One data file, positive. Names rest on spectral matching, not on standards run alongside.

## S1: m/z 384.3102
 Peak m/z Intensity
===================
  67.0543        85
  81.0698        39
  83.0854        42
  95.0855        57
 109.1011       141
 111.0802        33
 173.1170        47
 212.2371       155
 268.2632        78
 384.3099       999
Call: Ion formula probably C22H42NO4+. Retention time: 5.5 min.
Peak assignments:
  67.0543 = C5H7+
  81.0698 = C6H9+
  83.0854 = C6H11+
  95.0855 = C7H11+
  109.1011 = C8H13+
  111.0802 = C7H11O+
  173.1170 = C9H17O3+
  212.2371 = C14H30N+
  268.2632 = C17H34NO+
  384.3099 = C22H42NO4+ (precursor)

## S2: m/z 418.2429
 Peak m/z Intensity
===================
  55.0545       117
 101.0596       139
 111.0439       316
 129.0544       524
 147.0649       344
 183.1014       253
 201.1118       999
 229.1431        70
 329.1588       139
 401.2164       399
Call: Level 3: C20H32O8 | [M+NH4]+ | (AA-BD)2 cylic or isomer | O=C1CCCCC(=O)OCCCCOC(=O)CCCCC(=O)OCCCCO1. Retention time: 5.6 min.
Peak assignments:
  55.0545 = C4H7+
  101.0596 = C5H9O2+
  111.0439 = C6H7O2+
  129.0544 = C6H9O3+
  147.0649 = C6H11O4+
  183.1014 = C10H15O3+
  201.1118 = C10H17O4+
  401.2164 = C20H33O8+

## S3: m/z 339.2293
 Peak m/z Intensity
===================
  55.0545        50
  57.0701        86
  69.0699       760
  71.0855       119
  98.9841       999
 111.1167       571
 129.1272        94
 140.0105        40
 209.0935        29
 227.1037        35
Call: Likely formula C16H35O5P ([M+H]+, ion C16H36O5P+). Retention time: 5.6 min.
Peak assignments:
  55.0545 = C4H7+
  57.0701 = C4H9+
  69.0699 = C5H9+
  71.0855 = C5H11+
  98.9841 = H4O4P+
  111.1167 = C8H15+
  129.1272 = C8H17O+

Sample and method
Source given for the study: built environment
Instrument: Q Exactive
Extract: 50% ethanol
Method: C18 positive ESI Q Exactive Plus
Material: cloth surface swab
Surface location: elevatorFloor
Setting: research building
Study: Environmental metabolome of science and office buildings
Keywords: built environment
